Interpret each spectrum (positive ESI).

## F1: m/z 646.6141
95.085 6 C7H11+
216.928 6
246.218 5
250.252 15 C17H32N+
252.267 10 C17H34N+
257.146 5
262.209 8
262.256 100
263.249 16
264.268 85 C18H34N+
265.255 6
265.275 8
280.268 21
281.269 11
282.279 10 C18H36NO+
643.587 5
ID: Head-group and chain ions give ceramide: Cer 18:1;O2/24:2, C42H79NO3, [M+H]+. Retention time: 753 s.

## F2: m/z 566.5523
95.086 4 C7H11+
252.264 16
253.265 6
264.267 100 C18H34N+
265.271 24
266.273 7
281.303 9
282.279 73 C18H36NO+
283.239 4
283.285 21
284.279 5
292.299 8 C20H38N+
299.306 8
300.312 7
310.311 66 C20H40NO+
311.310 20
548.548 5
ID: Head-group and chain ions give ceramide: Cer 18:1;O2/18:0, C36H71NO3, [M+H]+. Retention time: 587 s.

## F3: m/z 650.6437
111.045 5
151.145 5
211.209 4
243.174 4
252.266 10 C17H34N+
262.244 5
264.268 100 C18H34N+
265.270 15
280.218 5
282.281 23
632.656 5
ID: ceramide; Cer 18:1;O2/24:0; C42H83NO3; [M+H]+. Retention time: 617 s.

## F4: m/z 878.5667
184.074 100
185.071 7
266.981 6
268.005 29
269.005 10
283.996 26 C10H7NO7P+
285.004 14
285.973 7 C9H5NO8P+
305.980 37
361.148 7
426.266 6 C26H36NO4+
562.271 6 C33H41NO5P+
575.501 15 C37H67O4+
576.516 7
599.496 5
600.507 6 C35H71NO4P+
608.211 5
878.562 7 precursor
ID: [M+H]+ of PC 44:12, C52H80NO8P (rule-based lipid annotation). Retention time: 587 s.

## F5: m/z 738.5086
95.086 11 C7H11+
97.106 7
109.102 7
111.117 6 C8H15+
121.073 7
129.068 6
184.071 100
185.069 8
203.177 11
238.202 6
257.220 8
311.206 9
311.258 64 C19H35O3+
312.264 18
391.218 7
597.428 7 C34H62O6P+
597.486 52 C39H65O4+
598.498 27 C35H69NO4P+
ID: Composition C41H73NO8P+; not identified further. Class: Glycerophospholipids. Retention time: 550 s.

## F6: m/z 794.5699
123.082 5
123.121 4
146.983 4 C4H4O4P+
149.095 4 C10H13O+
164.008 10
170.057 5 C4H13NO4P+
184.074 100
185.044 6 C8H9O5+
185.081 9 C9H13O4+
186.073 7
221.056 5 C8H14O5P+
264.274 6
353.298 5
355.297 6 C25H39O+
606.553 10
607.525 4 C38H71O5+
ID: C45H81NO8P+; most likely C45H80NO8P as [M+H]+. No structure assigned. Retention time: 564 s.

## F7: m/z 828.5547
125.000 5 C2H6O4P+
127.150 5
130.031 5
184.040 8
184.073 100
186.076 6
283.999 7
415.185 6 C20H32O7P+
645.493 11
646.490 14
769.501 8
771.394 5
828.548 12 precursor
ID: Lipid: PC 40:9 (C48H78NO8P, [M+H]+). Retention time: 615 s.

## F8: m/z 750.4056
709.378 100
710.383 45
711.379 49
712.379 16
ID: Not annotated. Retention time: 635 s.

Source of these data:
Acquired on: maXis
Method: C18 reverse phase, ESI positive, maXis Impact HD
Run type: blank
Title: Antibiotic Mice All Tissue
Repository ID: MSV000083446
